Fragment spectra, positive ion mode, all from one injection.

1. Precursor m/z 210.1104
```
• 80.0496 → 47 (C5H6N+)
• 85.0286 → 15 (C4H5O2+)
• 92.9990 → 3
• 93.0051 → 3
• 105.0333 → 3 (C7H5O+)
• 118.0651 → 41 (C8H8N+ loss of CH9NaO3)
• 134.0600 → 6
• 136.0754 → 4 (C8H10NO+ loss of CH7NaO2)
• 164.0705 → 38
• 165.1021 → 4
• 180.0658 → 15
• 186.9652 → 4
• 192.0658 → 10
• 199.1758 → 3
• 210.1104 → 100 (C9H17NNaO3+ (precursor))
```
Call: Likely formula C9H17NO3 ([M+Na]+, ion C9H17NNaO3+). This ion alone may not settle the call. Elutes at 2.5 min.

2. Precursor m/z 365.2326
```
• 81.0700 → 13 (C6H9+)
• 93.0700 → 10 (C7H9+)
• 95.0854 → 13 (C7H11+)
• 105.0701 → 13 (C8H9+)
• 107.0857 → 11 (C8H11+)
• 119.0857 → 12 (C9H11+)
• 131.0854 → 16 (C10H11+)
• 133.1014 → 15 (C10H13+)
• 143.0855 → 10 (C11H11+)
• 145.1012 → 16 (C11H13+)
• 147.1171 → 12 (C11H15+)
• 149.0962 → 10
• 157.1013 → 14 (C12H13+)
• 159.1171 → 19 (C12H15+)
• 169.1008 → 12 (C13H13+)
• 171.1166 → 12 (C13H15+)
• 175.1116 → 12 (C12H15O+)
• 183.1169 → 13 (C14H15+)
• 251.1796 → 20 (C19H23+)
• 265.1957 → 13 (C20H25+)
• 283.2051 → 12
• 293.1897 → 24 (C21H25O+ loss of H8O4)
• 299.1996 → 10
• 311.2000 → 100 (C21H27O2+ loss of 3 H2O)
• 329.2109 → 86 (C21H29O3+ loss of 2 H2O)
• 330.2143 → 11
• 347.2224 → 16 (C21H31O4+ loss of H2O)
• 365.2341 → 69 (C21H33O5+ (precursor))
```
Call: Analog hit: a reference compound | CC(CCC(=O)O)C1CCC2C3C(=O)C(O)C4CC(O)CCC4(C)C3CCC12C | [M+H]+ | delta -42.0470 | -C3H6. So [M+H]+ of C21H32O5. The formula is firmer than the structure. Elutes at 2.6 min.

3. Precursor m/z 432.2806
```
• 70.0656 → 9
• 72.0811 → 8
• 84.0810 → 9
• 86.0966 → 32
• 87.0440 → 3
• 89.0598 → 100 (C4H9O2+)
• 129.1021 → 10
• 133.0860 → 65 (C6H13O3+)
• 159.0764 → 3
• 177.1126 → 21 (C8H17O4+)
• 415.2553 → 14 (C18H39O10+ loss of NH3)
```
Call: Composition C18H42NO10+; not identified further. Likely class: Organooxygen compounds. Elutes at 2.6 min.

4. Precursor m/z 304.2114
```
• 55.0547 → 6 (C4H7+)
• 70.0654 → 12 (C4H8N+)
• 72.0807 → 7 (C4H10N+)
• 81.0063 → 5
• 84.0810 → 36 (C5H10N+)
• 85.9570 → 6
• 86.0966 → 34 (C5H12N+)
• 102.0041 → 5
• 112.0756 → 11 (C6H10NO+)
• 112.0870 → 5
• 120.0807 → 6 (C8H10N+)
• 133.1016 → 5 (C10H13+)
• 151.1118 → 6 (C10H15O+)
• 166.0862 → 6 (C9H12NO2+)
• 180.1020 → 24
• 250.1805 → 9 (C15H24NO2+ loss of 3 H2O)
• 286.2012 → 28 (C15H28NO4+ loss of H2O)
• 304.2119 → 100 (C15H30NO5+ (precursor))
```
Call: Likely formula C15H29NO5 ([M+H]+, ion C15H30NO5+). Elutes at 2.7 min.

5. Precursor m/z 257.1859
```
• 86.0966 → 100 (C5H12N+)
• 98.0966 → 7 (C6H12N+)
• 140.0681 → 11
• 144.1020 → 13 (C7H14NO2+)
• 155.1179 → 13 (C8H15N2O+)
• 201.1236 → 8 (C9H17N2O3+ loss of C4H8)
• 257.1873 → 9 (C13H25N2O3+ (precursor))
```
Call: Likely formula C13H24N2O3 ([M+H]+, ion C13H25N2O3+). Likely class: Carboxylic acids and derivatives. Elutes at 2.8 min.

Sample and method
Source: Rattus norvegicus
Instrument: maXis
Material: feces
Method: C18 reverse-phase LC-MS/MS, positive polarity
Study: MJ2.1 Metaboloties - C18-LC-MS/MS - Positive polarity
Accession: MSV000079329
